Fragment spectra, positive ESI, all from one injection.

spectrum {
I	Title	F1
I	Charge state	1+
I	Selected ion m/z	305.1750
81.070:26 "C6H9+", 93.070:25 "C7H9+"
107.086:22 "C8H11+", 119.086:26 "C9H11+"
137.060:60 "C8H9O2+", 145.102:26 "C11H13+"
157.101:23 "C12H13+", 159.117:22 "C12H15+"
175.076:21 "C11H11O2+", 177.091:61 "C11H13O2+"
201.091:24 "C13H13O2+", 203.107:26 "C13H15O2+"
227.143:23 "C16H19O+ (loss of C2H6O3)", 245.154:30 "C16H21O2+ (loss of C2H4O2)"
259.170:30 "C17H23O2+ (loss of CH2O2)", 269.154:33 "C18H21O2+ (loss of 2 H2O)"
287.165:66 "C18H23O3+ (loss of H2O)", 305.175:100 "C18H25O4+ (precursor)"
}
The ion is C18H25O4+. Retention time: 468 s.

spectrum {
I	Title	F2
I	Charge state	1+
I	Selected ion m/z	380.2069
107.086:14 "C8H11+", 257.154:17 "C17H21O2+"
271.170:23 "C18H23O2+", 281.154:17 "C19H21O2+ (loss of CH9NO4)"
285.149:26 "C18H21O3+ (loss of C2H9NO3)", 299.165:47 "C19H23O3+ (loss of CH7NO3)"
299.201:15, 303.160:15 "C18H23O4+ (loss of C2H7NO2)"
313.144:16 "C19H21O4+ (loss of CH9NO2)", 317.175:55 "C19H25O4+ (loss of CH5NO2)"
327.160:37 "C20H23O4+ (loss of 2 H2O + NH3)", 327.197:15
331.155:21 "C19H23O5+ (loss of CH7NO)", 345.170:99 "C20H25O5+ (loss of H2O + NH3)"
345.208:21, 363.143:18
363.181:100 "C20H27O6+ (loss of NH3)", 380.209:23 "C20H30NO6+ (precursor)"
}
Ion C20H30NO6+, likely [M+NH4]+ of C20H26O6; structure open. Retention time: 469 s.

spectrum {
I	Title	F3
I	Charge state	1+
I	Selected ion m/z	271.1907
81.070:18 "C6H9+", 83.086:18 "C6H11+"
93.070:18 "C7H9+", 95.086:31 "C7H11+"
97.065:17 "C6H9O+", 107.086:29 "C8H11+"
109.101:85 "C8H13+", 115.076:22 "C6H11O2+"
119.086:29 "C9H11+", 121.101:19 "C9H13+"
125.096:17 "C8H13O+", 133.101:18 "C10H13+"
137.096:18 "C9H13O+", 149.133:100 "C11H17+"
189.164:34 "C14H21+ (loss of CH6O4)", 217.159:24 "C15H21O+ (loss of 3 H2O)"
235.170:20 "C15H23O2+ (loss of 2 H2O)", 253.180:23 "C15H25O3+ (loss of H2O)"
}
Ion C15H27O4+, likely [M+H]+ of C15H26O4; structure open. Retention time: 469 s.

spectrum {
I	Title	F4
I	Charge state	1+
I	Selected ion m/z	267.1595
93.070:23 "C7H9+", 95.086:22 "C7H11+"
97.065:31 "C6H9O+", 107.086:28 "C8H11+"
121.101:25 "C9H13+", 123.081:22 "C8H11O+"
133.101:47 "C10H13+", 151.112:21 "C10H15O+"
161.133:30 "C12H17+", 189.128:29 "C13H17O+ (loss of C2H6O3)"
193.123:32 "C12H17O2+ (loss of C3H6O2)", 207.138:90 "C13H19O2+ (loss of C2H4O2)"
217.123:43 "C14H17O2+ (loss of CH6O2)", 221.154:22 "C14H21O2+ (loss of CH2O2)"
231.138:26 "C15H19O2+ (loss of 2 H2O)", 235.133:84 "C14H19O3+ (loss of CH4O)"
249.149:51 "C15H21O3+ (loss of H2O)", 267.159:100 "C15H23O4+ (precursor)"
}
The ion is C15H23O4+. Retention time: 470 s.

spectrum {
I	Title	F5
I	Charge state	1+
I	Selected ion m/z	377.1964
81.070:86 "C6H9+", 95.086:25 "C7H11+"
105.070:26 "C8H9+", 107.086:34 "C8H11+"
109.065:28 "C7H9O+", 119.086:29 "C9H11+"
133.101:35 "C10H13+", 145.101:27 "C11H13+"
147.117:25 "C11H15+", 157.101:29 "C12H13+"
159.117:29 "C12H15+", 161.097:28 "C11H13O+"
299.165:31 "C19H23O3+ (loss of C2H6O3)", 313.180:33 "C20H25O3+ (loss of CH2O2 + H2O)"
341.176:24 "C21H25O4+ (loss of 2 H2O)", 345.171:26 "C20H25O5+ (loss of CH4O)"
359.186:56 "C21H27O5+ (loss of H2O)", 377.196:100 "C21H29O6+ (precursor)"
}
The ion is C21H29O6+. Retention time: 471 s.

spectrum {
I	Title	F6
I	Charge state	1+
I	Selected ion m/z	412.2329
87.044:63 "C4H7O2+", 117.091:28 "C6H13O2+"
133.101:19 "C10H13+", 145.086:100 "C7H13O3+"
299.164:22 "C19H23O3+", 313.180:19 "C20H25O3+ (loss of CH9NO4)"
317.139:20 "C18H21O5+ (loss of C3H13NO2)", 317.175:24 "C19H25O4+ (loss of C2H9NO3)"
331.154:20 "C19H23O5+ (loss of C2H11NO2)", 331.191:33 "C20H27O4+ (loss of CH7NO3)"
345.171:20 "C20H25O5+ (loss of CH9NO2)", 349.168:19
359.186:34 "C21H27O5+ (loss of 2 H2O + NH3)", 363.182:25 "C20H27O6+ (loss of CH7NO)"
377.159:33, 377.197:47 "C21H29O6+ (loss of H2O + NH3)"
395.163:28, 395.208:21 "C21H31O7+ (loss of NH3)"
}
Ion C21H34NO7+, likely [M+NH4]+ of C21H30O7; structure open. Retention time: 473 s.

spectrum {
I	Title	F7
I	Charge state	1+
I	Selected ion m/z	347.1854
95.086:16 "C7H11+", 107.086:18 "C8H11+"
109.065:13 "C7H9O+", 109.101:14 "C8H13+"
119.086:17 "C9H11+", 123.081:15 "C8H11O+"
133.102:14 "C10H13+", 157.101:13 "C12H13+"
171.117:14 "C13H15+", 185.097:14 "C13H13O+"
227.107:15 "C15H15O2+", 269.154:16 "C18H21O2+ (loss of C2H6O3)"
283.170:19 "C19H23O2+ (loss of CH2O2 + H2O)", 301.180:26 "C19H25O3+ (loss of CH2O2)"
311.165:21 "C20H23O3+ (loss of 2 H2O)", 329.175:40 "C20H25O4+ (loss of H2O)"
329.267:15, 347.186:100 "C20H27O5+ (precursor)"
}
The ion is C20H27O5+. Retention time: 473 s.

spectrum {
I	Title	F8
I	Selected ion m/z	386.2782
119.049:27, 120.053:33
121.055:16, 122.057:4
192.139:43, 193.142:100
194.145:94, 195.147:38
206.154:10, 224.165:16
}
Not annotated. Retention time: 476 s.

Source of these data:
Source given for the study: environmental samples
MS platform: Q Exactive
Study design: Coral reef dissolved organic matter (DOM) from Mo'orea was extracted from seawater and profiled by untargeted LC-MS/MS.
Method: Q Exactive LC-MS/MS, PPL extract
Material: seawater DOM (PPL extract)
Setting: coral reef, Mo'orea
Project: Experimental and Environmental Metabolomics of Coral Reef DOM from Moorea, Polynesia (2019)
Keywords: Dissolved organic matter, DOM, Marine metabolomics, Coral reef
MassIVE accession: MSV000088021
